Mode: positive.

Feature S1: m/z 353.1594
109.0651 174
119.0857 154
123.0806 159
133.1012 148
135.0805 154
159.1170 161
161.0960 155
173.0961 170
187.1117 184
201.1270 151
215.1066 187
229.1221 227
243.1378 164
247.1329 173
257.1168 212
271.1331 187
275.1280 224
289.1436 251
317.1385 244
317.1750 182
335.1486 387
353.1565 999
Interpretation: No confident match or formula. Eluted at 306 s.

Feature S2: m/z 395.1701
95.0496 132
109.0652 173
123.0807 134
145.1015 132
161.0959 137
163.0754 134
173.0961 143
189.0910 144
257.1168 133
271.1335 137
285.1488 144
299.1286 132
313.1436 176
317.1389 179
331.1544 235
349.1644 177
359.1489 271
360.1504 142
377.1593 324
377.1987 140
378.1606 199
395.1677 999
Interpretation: No confident match or formula. Eluted at 306 s.

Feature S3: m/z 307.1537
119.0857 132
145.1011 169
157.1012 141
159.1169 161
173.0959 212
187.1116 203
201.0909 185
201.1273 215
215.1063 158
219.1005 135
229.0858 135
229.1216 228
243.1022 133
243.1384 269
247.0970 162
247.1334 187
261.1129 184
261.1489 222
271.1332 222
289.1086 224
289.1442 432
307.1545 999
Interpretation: Ion formula C17H23O5+; adduct and structure open. Eluted at 307 s.
Annotated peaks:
- 307.1545 C17H23O5+ precursor
- 289.1442 C17H21O4+ loss of H2O
- 271.1332 C17H19O3+ loss of 2 H2O
- 261.1489 C16H21O3+ loss of CH2O2
- 261.1129 C15H17O4+ loss of C2H6O
- 247.1334 C15H19O3+ loss of C2H4O2
- 247.0970 C14H15O4+ loss of C3H8O
- 243.1384 C16H19O2+ loss of CH2O2 + H2O
- 243.1022 C15H15O3+ loss of C2H8O2
- 229.1216 C15H17O2+ loss of C2H6O3
- 229.0858 C14H13O3+ loss of C3H10O2
- 215.1063 C14H15O2+ loss of C3H8O3
- 201.1273 C14H17O+ loss of C3H6O4
- 201.0909 C13H13O2+ loss of C4H10O3
- 119.0857 C9H11+ loss of C8H12O5

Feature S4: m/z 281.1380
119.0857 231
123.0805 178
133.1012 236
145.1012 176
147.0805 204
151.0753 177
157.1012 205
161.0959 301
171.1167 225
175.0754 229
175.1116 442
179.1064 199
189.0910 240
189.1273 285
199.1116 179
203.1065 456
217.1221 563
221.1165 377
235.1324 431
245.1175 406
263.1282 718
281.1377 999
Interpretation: Ion C15H21O5+, likely [M+H]+ of C15H20O5; structure open. Eluted at 308 s.
Annotated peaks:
- 281.1377 C15H21O5+ precursor
- 263.1282 C15H19O4+ loss of H2O
- 245.1175 C15H17O3+ loss of 2 H2O
- 235.1324 C14H19O3+ loss of CH2O2
- 217.1221 C14H17O2+ loss of CH2O2 + H2O
- 203.1065 C13H15O2+ loss of C2H6O3
- 199.1116 C14H15O+ loss of CH6O4
- 189.1273 C13H17O+ loss of C2H4O4
- 189.0910 C12H13O2+ loss of C3H8O3
- 179.1064 C11H15O2+ loss of C4H6O3
- 175.0754 C11H11O2+ loss of C4H10O3
- 171.1167 C13H15+ loss of C2H6O5
- 151.0753 C9H11O2+ loss of C6H10O3
- 147.0805 C10H11O+ loss of C5H10O4
- 119.0857 C9H11+ loss of C6H10O5

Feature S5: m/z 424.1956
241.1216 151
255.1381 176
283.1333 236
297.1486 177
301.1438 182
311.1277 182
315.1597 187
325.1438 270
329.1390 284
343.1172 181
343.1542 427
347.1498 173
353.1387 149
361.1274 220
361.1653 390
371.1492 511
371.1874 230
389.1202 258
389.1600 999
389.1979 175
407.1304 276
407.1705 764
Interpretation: Ion C21H30NO8+, likely [M+NH4]+ of C21H26O8; structure open. Eluted at 309 s.
Annotated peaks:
- 407.1705 C21H27O8+ loss of NH3
- 389.1600 C21H25O7+ loss of H2O + NH3
- 371.1492 C21H23O6+ loss of 2 H2O + NH3
- 361.1653 C20H25O6+ loss of CH5NO2
- 353.1387 C21H21O5+ loss of H9NO3
- 347.1498 C19H23O6+ loss of C2H7NO2
- 343.1542 C20H23O5+ loss of CH7NO3
- 343.1172 C19H19O6+ loss of C2H11NO2
- 329.1390 C19H21O5+ loss of C2H9NO3
- 325.1438 C20H21O4+ loss of CH9NO4
- 315.1597 C19H23O4+ loss of C2H7NO4
- 311.1277 C19H19O4+ loss of C2H11NO4
- 301.1438 C18H21O4+ loss of C3H9NO4
- 297.1486 C19H21O3+ loss of C2H9NO5
- 283.1333 C18H19O3+ loss of C3H11NO5
- 255.1381 C17H19O2+ loss of C4H11NO6

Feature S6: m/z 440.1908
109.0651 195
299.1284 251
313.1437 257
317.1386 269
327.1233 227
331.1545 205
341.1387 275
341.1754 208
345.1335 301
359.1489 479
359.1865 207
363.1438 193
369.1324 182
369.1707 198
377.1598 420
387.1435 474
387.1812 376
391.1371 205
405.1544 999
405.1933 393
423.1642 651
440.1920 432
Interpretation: Ion C21H30NO9+, likely [M+NH4]+ of C21H26O9; structure open. Eluted at 310 s.
Annotated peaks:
- 440.1920 C21H30NO9+ precursor
- 405.1544 C21H25O8+ loss of H2O + NH3
- 387.1435 C21H23O7+ loss of 2 H2O + NH3
- 377.1598 C20H25O7+ loss of CH5NO2
- 363.1438 C19H23O7+ loss of C2H7NO2
- 359.1489 C20H23O6+ loss of CH7NO3
- 345.1335 C19H21O6+ loss of C2H9NO3
- 341.1387 C20H21O5+ loss of CH9NO4
- 331.1545 C19H23O5+ loss of C2H7NO4
- 327.1233 C19H19O5+ loss of C2H11NO4
- 317.1386 C18H21O5+ loss of C3H9NO4
- 313.1437 C19H21O4+ loss of C2H9NO5
- 299.1284 C18H19O4+ loss of C3H11NO5
- 109.0651 C7H9O+

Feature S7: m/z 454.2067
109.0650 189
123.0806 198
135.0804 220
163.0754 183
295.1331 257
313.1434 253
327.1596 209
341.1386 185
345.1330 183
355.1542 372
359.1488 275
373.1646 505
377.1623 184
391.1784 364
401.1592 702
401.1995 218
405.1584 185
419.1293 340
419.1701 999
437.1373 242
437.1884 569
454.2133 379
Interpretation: Ion C22H32NO9+, likely [M+NH4]+ of C22H28O9; structure open. Class: Prenol lipids. Eluted at 310 s.
Annotated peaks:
- 419.1701 C22H27O8+ loss of H2O + NH3
- 401.1592 C22H25O7+ loss of 2 H2O + NH3
- 373.1646 C21H25O6+ loss of CH7NO3
- 359.1488 C20H23O6+ loss of C2H9NO3
- 355.1542 C21H23O5+ loss of CH9NO4
- 345.1330 C19H21O6+ loss of C3H11NO3
- 341.1386 C20H21O5+ loss of C2H11NO4
- 327.1596 C20H23O4+ loss of C2H9NO5
- 313.1434 C19H21O4+ loss of C3H11NO5
- 295.1331 C19H19O3+ loss of C3H13NO6
- 163.0754 C10H11O2+
- 109.0650 C7H9O+

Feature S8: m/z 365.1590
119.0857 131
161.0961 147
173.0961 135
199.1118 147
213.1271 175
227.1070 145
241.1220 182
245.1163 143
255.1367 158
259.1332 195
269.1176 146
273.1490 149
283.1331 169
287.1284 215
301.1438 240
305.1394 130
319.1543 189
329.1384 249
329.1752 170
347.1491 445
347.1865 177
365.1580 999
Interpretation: Ion formula C19H25O7+; adduct and structure open. Eluted at 311 s.
Annotated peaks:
- 365.1580 C19H25O7+ precursor
- 347.1491 C19H23O6+ loss of H2O
- 329.1384 C19H21O5+ loss of 2 H2O
- 319.1543 C18H23O5+ loss of CH2O2
- 305.1394 C17H21O5+ loss of C2H4O2
- 301.1438 C18H21O4+ loss of CH2O2 + H2O
- 287.1284 C17H19O4+ loss of C2H6O3
- 283.1331 C18H19O3+ loss of CH6O4
- 273.1490 C17H21O3+ loss of C2H4O4
- 269.1176 C17H17O3+ loss of C2H8O4
- 259.1332 C16H19O3+ loss of C3H6O4
- 241.1220 C16H17O2+ loss of C3H8O5
- 227.1070 C15H15O2+ loss of C4H10O5
- 213.1271 C15H17O+ loss of C4H8O6
- 199.1118 C14H15O+ loss of C5H10O6
- 119.0857 C9H11+

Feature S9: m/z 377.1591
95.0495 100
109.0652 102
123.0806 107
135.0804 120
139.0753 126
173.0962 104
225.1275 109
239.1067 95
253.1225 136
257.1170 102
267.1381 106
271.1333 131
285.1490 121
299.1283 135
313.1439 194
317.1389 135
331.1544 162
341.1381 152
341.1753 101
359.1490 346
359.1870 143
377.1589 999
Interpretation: Ion formula C20H25O7+; adduct and structure open. Possibly an in-source product of S6. Eluted at 312 s.
Annotated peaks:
- 377.1589 C20H25O7+ precursor
- 359.1490 C20H23O6+ loss of H2O
- 341.1381 C20H21O5+ loss of 2 H2O
- 331.1544 C19H23O5+ loss of CH2O2
- 317.1389 C18H21O5+ loss of C2H4O2
- 313.1439 C19H21O4+ loss of CH2O2 + H2O
- 299.1283 C18H19O4+ loss of C2H6O3
- 285.1490 C18H21O3+ loss of C2H4O4
- 271.1333 C17H19O3+ loss of C3H6O4
- 267.1381 C18H19O2+ loss of C2H6O5
- 257.1170 C16H17O3+ loss of C4H8O4
- 253.1225 C17H17O2+ loss of C3H8O5
- 239.1067 C16H15O2+ loss of C4H10O5
- 225.1275 C16H17O+ loss of C4H8O6
- 139.0753 C8H11O2+
- 109.0652 C7H9O+
- 95.0495 C6H7O+

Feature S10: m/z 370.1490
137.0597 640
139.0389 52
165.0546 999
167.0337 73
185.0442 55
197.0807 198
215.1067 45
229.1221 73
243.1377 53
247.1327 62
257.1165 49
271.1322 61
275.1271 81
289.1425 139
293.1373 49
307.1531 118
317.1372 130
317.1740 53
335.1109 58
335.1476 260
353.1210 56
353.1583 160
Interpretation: Ion C17H24NO8+, likely [M+NH4]+ of C17H20O8; structure open. Eluted at 315 s.
Annotated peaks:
- 247.1327 C15H19O3+ loss of C2H5NO5
- 243.1377 C16H19O2+ loss of CH5NO6
- 229.1221 C15H17O2+ loss of C2H7NO6
- 215.1067 C14H15O2+ loss of C3H9NO6
- 197.0807 C10H13O4+ loss of C7H11NO4
- 185.0442 C8H9O5+ loss of C9H15NO3
- 167.0337 C8H7O4+
- 165.0546 C9H9O3+
- 139.0389 C7H7O3+
- 137.0597 C8H9O2+

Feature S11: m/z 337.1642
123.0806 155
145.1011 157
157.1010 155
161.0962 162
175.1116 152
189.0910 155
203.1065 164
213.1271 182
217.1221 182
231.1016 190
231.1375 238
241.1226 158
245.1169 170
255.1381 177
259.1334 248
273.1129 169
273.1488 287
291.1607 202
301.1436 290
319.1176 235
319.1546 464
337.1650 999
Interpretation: Ion formula C18H25O6+; adduct and structure open. Eluted at 320 s.
Annotated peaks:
- 337.1650 C18H25O6+ precursor
- 319.1546 C18H23O5+ loss of H2O
- 301.1436 C18H21O4+ loss of 2 H2O
- 273.1488 C17H21O3+ loss of CH2O2 + H2O
- 273.1129 C16H17O4+ loss of C2H8O2
- 259.1334 C16H19O3+ loss of C2H6O3
- 255.1381 C17H19O2+ loss of CH6O4
- 245.1169 C15H17O3+ loss of C3H8O3
- 241.1226 C16H17O2+ loss of C2H8O4
- 231.1375 C15H19O2+ loss of C3H6O4
- 231.1016 C14H15O3+ loss of C4H10O3
- 217.1221 C14H17O2+ loss of C4H8O4
- 213.1271 C15H17O+ loss of C3H8O5
- 203.1065 C13H15O2+ loss of C5H10O4
- 189.0910 C12H13O2+ loss of C6H12O4

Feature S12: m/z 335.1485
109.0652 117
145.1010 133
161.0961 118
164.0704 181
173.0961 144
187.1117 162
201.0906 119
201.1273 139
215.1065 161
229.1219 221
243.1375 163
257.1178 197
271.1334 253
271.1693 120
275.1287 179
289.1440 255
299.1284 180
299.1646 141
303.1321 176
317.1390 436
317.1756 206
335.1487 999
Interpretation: Ion formula C18H23O6+; adduct and structure open. Eluted at 321 s.
Annotated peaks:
- 335.1487 C18H23O6+ precursor
- 317.1390 C18H21O5+ loss of H2O
- 299.1284 C18H19O4+ loss of 2 H2O
- 289.1440 C17H21O4+ loss of CH2O2
- 275.1287 C16H19O4+ loss of C2H4O2
- 271.1334 C17H19O3+ loss of CH2O2 + H2O
- 257.1178 C16H17O3+ loss of C2H6O3
- 243.1375 C16H19O2+ loss of C2H4O4
- 229.1219 C15H17O2+ loss of C3H6O4
- 215.1065 C14H15O2+ loss of C4H8O4
- 201.1273 C14H17O+ loss of C4H6O5
- 201.0906 C13H13O2+ loss of C5H10O4
- 109.0652 C7H9O+

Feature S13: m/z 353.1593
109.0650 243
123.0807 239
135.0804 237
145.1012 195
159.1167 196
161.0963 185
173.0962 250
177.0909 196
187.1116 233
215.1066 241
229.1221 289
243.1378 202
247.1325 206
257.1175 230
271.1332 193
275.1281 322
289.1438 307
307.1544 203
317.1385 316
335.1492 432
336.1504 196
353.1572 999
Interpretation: No confident match or formula. Eluted at 323 s.

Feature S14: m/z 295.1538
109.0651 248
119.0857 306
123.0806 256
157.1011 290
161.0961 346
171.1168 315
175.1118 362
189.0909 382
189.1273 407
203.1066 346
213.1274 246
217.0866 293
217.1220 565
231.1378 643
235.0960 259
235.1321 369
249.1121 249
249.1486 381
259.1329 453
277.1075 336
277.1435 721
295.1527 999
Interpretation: Ion C16H23O5+, likely [M+H]+ of C16H22O5; structure open. Eluted at 324 s.
Annotated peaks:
- 295.1527 C16H23O5+ precursor
- 277.1435 C16H21O4+ loss of H2O
- 259.1329 C16H19O3+ loss of 2 H2O
- 249.1486 C15H21O3+ loss of CH2O2
- 249.1121 C14H17O4+ loss of C2H6O
- 235.0960 C13H15O4+ loss of C3H8O
- 231.1378 C15H19O2+ loss of CH2O2 + H2O
- 217.1220 C14H17O2+ loss of C2H6O3
- 217.0866 C13H13O3+ loss of C3H10O2
- 213.1274 C15H17O+ loss of CH6O4
- 203.1066 C13H15O2+ loss of C3H8O3
- 189.1273 C13H17O+ loss of C3H6O4
- 189.0909 C12H13O2+ loss of C4H10O3
- 171.1168 C13H15+ loss of C3H8O5
- 119.0857 C9H11+ loss of C7H12O5
- 109.0651 C7H9O+ loss of C9H14O4

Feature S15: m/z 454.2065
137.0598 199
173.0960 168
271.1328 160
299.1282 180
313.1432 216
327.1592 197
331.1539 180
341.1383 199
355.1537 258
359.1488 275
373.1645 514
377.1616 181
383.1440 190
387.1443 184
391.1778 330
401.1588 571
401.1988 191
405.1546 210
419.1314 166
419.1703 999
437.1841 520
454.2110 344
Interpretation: Ion C22H32NO9+, likely [M+NH4]+ of C22H28O9; structure open. Eluted at 330 s.
Annotated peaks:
- 454.2110 C22H32NO9+ precursor
- 419.1703 C22H27O8+ loss of H2O + NH3
- 405.1546 C21H25O8+ loss of CH7NO
- 387.1443 C21H23O7+ loss of CH9NO2
- 373.1645 C21H25O6+ loss of CH7NO3
- 359.1488 C20H23O6+ loss of C2H9NO3
- 355.1537 C21H23O5+ loss of CH9NO4
- 341.1383 C20H21O5+ loss of C2H11NO4
- 331.1539 C19H23O5+ loss of C3H9NO4
- 327.1592 C20H23O4+ loss of C2H9NO5
- 313.1432 C19H21O4+ loss of C3H11NO5
- 271.1328 C17H19O3+ loss of C5H13NO6
- 137.0598 C8H9O2+

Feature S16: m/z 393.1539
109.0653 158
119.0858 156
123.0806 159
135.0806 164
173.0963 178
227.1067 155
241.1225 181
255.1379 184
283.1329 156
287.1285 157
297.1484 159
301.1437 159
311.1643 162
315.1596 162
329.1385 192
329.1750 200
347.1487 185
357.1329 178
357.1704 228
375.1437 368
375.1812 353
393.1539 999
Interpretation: Ion formula C20H25O8+; adduct and structure open. Eluted at 332 s.
Annotated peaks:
- 393.1539 C20H25O8+ precursor
- 375.1437 C20H23O7+ loss of H2O
- 357.1329 C20H21O6+ loss of 2 H2O
- 347.1487 C19H23O6+ loss of CH2O2
- 329.1385 C19H21O5+ loss of CH2O2 + H2O
- 315.1596 C19H23O4+ loss of CH2O4
- 301.1437 C18H21O4+ loss of C2H4O4
- 297.1484 C19H21O3+ loss of CH4O5
- 287.1285 C17H19O4+ loss of C3H6O4
- 283.1329 C18H19O3+ loss of C2H6O5
- 255.1379 C17H19O2+ loss of C3H6O6
- 241.1225 C16H17O2+ loss of C4H8O6
- 227.1067 C15H15O2+ loss of C5H10O6
- 119.0858 C9H11+
- 109.0653 C7H9O+

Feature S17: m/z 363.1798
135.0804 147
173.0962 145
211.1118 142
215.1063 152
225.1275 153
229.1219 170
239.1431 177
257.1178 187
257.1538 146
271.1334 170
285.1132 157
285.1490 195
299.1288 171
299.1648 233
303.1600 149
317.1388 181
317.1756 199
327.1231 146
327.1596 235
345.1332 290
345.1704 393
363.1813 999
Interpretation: Ion formula C20H27O6+; adduct and structure open. Eluted at 336 s.
Annotated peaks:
- 363.1813 C20H27O6+ precursor
- 345.1704 C20H25O5+ loss of H2O
- 327.1596 C20H23O4+ loss of 2 H2O
- 317.1756 C19H25O4+ loss of CH2O2
- 317.1388 C18H21O5+ loss of C2H6O
- 303.1600 C18H23O4+ loss of C2H4O2
- 299.1648 C19H23O3+ loss of CH2O2 + H2O
- 299.1288 C18H19O4+ loss of C2H8O2
- 285.1490 C18H21O3+ loss of C2H6O3
- 285.1132 C17H17O4+ loss of C3H10O2
- 271.1334 C17H19O3+ loss of C3H8O3
- 257.1538 C17H21O2+ loss of C3H6O4
- 257.1178 C16H17O3+ loss of C4H10O3
- 239.1431 C17H19O+ loss of C3H8O5
- 229.1219 C15H17O2+ loss of C5H10O4
- 225.1275 C16H17O+ loss of C4H10O5
- 215.1063 C14H15O2+ loss of C6H12O4
- 211.1118 C15H15O+ loss of C5H12O5

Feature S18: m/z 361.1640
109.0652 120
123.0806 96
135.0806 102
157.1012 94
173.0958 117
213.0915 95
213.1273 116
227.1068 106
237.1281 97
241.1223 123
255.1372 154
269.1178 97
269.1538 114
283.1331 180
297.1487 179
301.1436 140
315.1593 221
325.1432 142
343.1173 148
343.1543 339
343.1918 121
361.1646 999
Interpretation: Ion formula probably C20H25O6+. Another ion of the same compound would help confirm this. Eluted at 338 s.
Annotated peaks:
- 361.1646 C20H25O6+ precursor
- 343.1543 C20H23O5+ loss of H2O
- 325.1432 C20H21O4+ loss of 2 H2O
- 315.1593 C19H23O4+ loss of CH2O2
- 301.1436 C18H21O4+ loss of C2H4O2
- 297.1487 C19H21O3+ loss of CH2O2 + H2O
- 283.1331 C18H19O3+ loss of C2H6O3
- 269.1538 C18H21O2+ loss of C2H4O4
- 269.1178 C17H17O3+ loss of C3H8O3
- 241.1223 C16H17O2+ loss of C4H8O4
- 237.1281 C17H17O+ loss of C3H8O5
- 227.1068 C15H15O2+ loss of C5H10O4
- 213.1273 C15H17O+ loss of C5H8O5
- 213.0915 C14H13O2+ loss of C6H12O4
- 109.0652 C7H9O+

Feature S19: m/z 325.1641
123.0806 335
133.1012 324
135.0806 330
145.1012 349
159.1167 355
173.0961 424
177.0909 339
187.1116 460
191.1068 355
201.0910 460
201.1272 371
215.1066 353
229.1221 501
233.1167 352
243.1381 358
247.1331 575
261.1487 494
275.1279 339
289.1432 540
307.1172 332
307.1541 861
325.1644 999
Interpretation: Ion C17H25O6+, likely [M+H]+ of C17H24O6; structure open. Eluted at 340 s.
Annotated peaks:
- 325.1644 C17H25O6+ precursor
- 307.1541 C17H23O5+ loss of H2O
- 289.1432 C17H21O4+ loss of 2 H2O
- 275.1279 C16H19O4+ loss of CH6O2
- 261.1487 C16H21O3+ loss of CH2O2 + H2O
- 247.1331 C15H19O3+ loss of C2H6O3
- 243.1381 C16H19O2+ loss of CH6O4
- 233.1167 C14H17O3+ loss of C3H8O3
- 229.1221 C15H17O2+ loss of C2H8O4
- 215.1066 C14H15O2+ loss of C3H10O4
- 201.1272 C14H17O+ loss of C3H8O5
- 191.1068 C12H15O2+ loss of C5H10O4
- 177.0909 C11H13O2+ loss of C6H12O4

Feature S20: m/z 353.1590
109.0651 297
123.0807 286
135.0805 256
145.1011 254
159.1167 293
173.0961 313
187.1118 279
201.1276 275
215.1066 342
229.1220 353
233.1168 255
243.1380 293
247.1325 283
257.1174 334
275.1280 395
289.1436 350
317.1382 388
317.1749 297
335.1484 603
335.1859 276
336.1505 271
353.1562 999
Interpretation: Not annotated. Eluted at 340 s.

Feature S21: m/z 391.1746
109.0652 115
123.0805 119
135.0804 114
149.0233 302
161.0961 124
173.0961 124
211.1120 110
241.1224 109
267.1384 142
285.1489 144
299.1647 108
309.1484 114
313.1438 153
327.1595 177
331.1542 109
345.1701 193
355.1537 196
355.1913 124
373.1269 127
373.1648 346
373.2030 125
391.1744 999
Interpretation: Ion formula C21H27O7+; adduct and structure open. Class: Prenol lipids. Eluted at 342 s.
Annotated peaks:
- 391.1744 C21H27O7+ precursor
- 373.1648 C21H25O6+ loss of H2O
- 355.1537 C21H23O5+ loss of 2 H2O
- 345.1701 C20H25O5+ loss of CH2O2
- 331.1542 C19H23O5+ loss of C2H4O2
- 327.1595 C20H23O4+ loss of CH2O2 + H2O
- 313.1438 C19H21O4+ loss of C2H6O3
- 309.1484 C20H21O3+ loss of CH6O4
- 299.1647 C19H23O3+ loss of C2H4O4
- 285.1489 C18H21O3+ loss of C3H6O4
- 267.1384 C18H19O2+ loss of C3H8O5
- 241.1224 C16H17O2+ loss of C5H10O5
- 211.1120 C15H15O+ loss of C6H12O6
- 149.0233 C8H5O3+
- 109.0652 C7H9O+

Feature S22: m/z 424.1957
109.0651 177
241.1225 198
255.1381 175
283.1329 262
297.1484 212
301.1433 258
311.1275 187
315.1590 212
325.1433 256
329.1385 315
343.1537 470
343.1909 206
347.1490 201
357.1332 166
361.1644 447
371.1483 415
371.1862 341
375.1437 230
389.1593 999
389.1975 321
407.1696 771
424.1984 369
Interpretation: Ion C21H30NO8+, likely [M+NH4]+ of C21H26O8; structure open. Eluted at 347 s.
Annotated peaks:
- 424.1984 C21H30NO8+ precursor
- 407.1696 C21H27O8+ loss of NH3
- 389.1593 C21H25O7+ loss of H2O + NH3
- 375.1437 C20H23O7+ loss of CH7NO
- 361.1644 C20H25O6+ loss of CH5NO2
- 357.1332 C20H21O6+ loss of CH9NO2
- 347.1490 C19H23O6+ loss of C2H7NO2
- 343.1537 C20H23O5+ loss of CH7NO3
- 329.1385 C19H21O5+ loss of C2H9NO3
- 325.1433 C20H21O4+ loss of CH9NO4
- 315.1590 C19H23O4+ loss of C2H7NO4
- 311.1275 C19H19O4+ loss of C2H11NO4
- 301.1433 C18H21O4+ loss of C3H9NO4
- 297.1484 C19H21O3+ loss of C2H9NO5
- 283.1329 C18H19O3+ loss of C3H11NO5
- 255.1381 C17H19O2+ loss of C4H11NO6
- 241.1225 C16H17O2+ loss of C5H13NO6
- 109.0651 C7H9O+

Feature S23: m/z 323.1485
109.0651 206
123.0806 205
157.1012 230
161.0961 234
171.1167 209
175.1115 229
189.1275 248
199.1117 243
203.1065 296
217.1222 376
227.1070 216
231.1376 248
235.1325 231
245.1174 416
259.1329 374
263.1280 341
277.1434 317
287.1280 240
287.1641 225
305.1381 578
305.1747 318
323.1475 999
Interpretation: Ion formula C17H23O6+; adduct and structure open. Eluted at 348 s.
Annotated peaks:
- 323.1475 C17H23O6+ precursor
- 305.1381 C17H21O5+ loss of H2O
- 287.1280 C17H19O4+ loss of 2 H2O
- 277.1434 C16H21O4+ loss of CH2O2
- 263.1280 C15H19O4+ loss of C2H4O2
- 259.1329 C16H19O3+ loss of CH2O2 + H2O
- 245.1174 C15H17O3+ loss of C2H6O3
- 235.1325 C14H19O3+ loss of C3H4O3
- 231.1376 C15H19O2+ loss of C2H4O4
- 227.1070 C15H15O2+ loss of C2H8O4
- 217.1222 C14H17O2+ loss of C3H6O4
- 203.1065 C13H15O2+ loss of C4H8O4
- 199.1117 C14H15O+ loss of C3H8O5
- 189.1275 C13H17O+ loss of C4H6O5
- 171.1167 C13H15+ loss of C4H8O6
- 109.0651 C7H9O+

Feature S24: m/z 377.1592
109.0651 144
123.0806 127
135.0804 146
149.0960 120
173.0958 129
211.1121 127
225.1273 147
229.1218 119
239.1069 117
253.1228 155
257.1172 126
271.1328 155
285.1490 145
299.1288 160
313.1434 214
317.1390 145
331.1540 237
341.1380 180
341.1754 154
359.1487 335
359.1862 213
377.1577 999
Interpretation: No annotation. Eluted at 351 s.

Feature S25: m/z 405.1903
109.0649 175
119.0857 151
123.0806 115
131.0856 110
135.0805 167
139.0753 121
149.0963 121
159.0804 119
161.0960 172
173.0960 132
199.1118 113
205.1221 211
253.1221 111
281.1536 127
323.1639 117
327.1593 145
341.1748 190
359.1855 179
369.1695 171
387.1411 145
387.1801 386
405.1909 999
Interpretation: Ion C22H29O7+, likely [M+H]+ of C22H28O7; structure open. Class: Prenol lipids. Eluted at 355 s.
Annotated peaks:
- 405.1909 C22H29O7+ precursor
- 387.1801 C22H27O6+ loss of H2O
- 369.1695 C22H25O5+ loss of 2 H2O
- 359.1855 C21H27O5+ loss of CH2O2
- 341.1748 C21H25O4+ loss of CH2O2 + H2O
- 327.1593 C20H23O4+ loss of C2H6O3
- 323.1639 C21H23O3+ loss of CH6O4
- 281.1536 C19H21O2+ loss of C3H8O5
- 253.1221 C17H17O2+ loss of C5H12O5
- 205.1221 C13H17O2+
- 199.1118 C14H15O+
- 159.0804 C11H11O+
- 139.0753 C8H11O2+
- 131.0856 C10H11+
- 119.0857 C9H11+
- 109.0649 C7H9O+

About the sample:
Source given for the study: environmental samples
Instrument: Q Exactive
Preparation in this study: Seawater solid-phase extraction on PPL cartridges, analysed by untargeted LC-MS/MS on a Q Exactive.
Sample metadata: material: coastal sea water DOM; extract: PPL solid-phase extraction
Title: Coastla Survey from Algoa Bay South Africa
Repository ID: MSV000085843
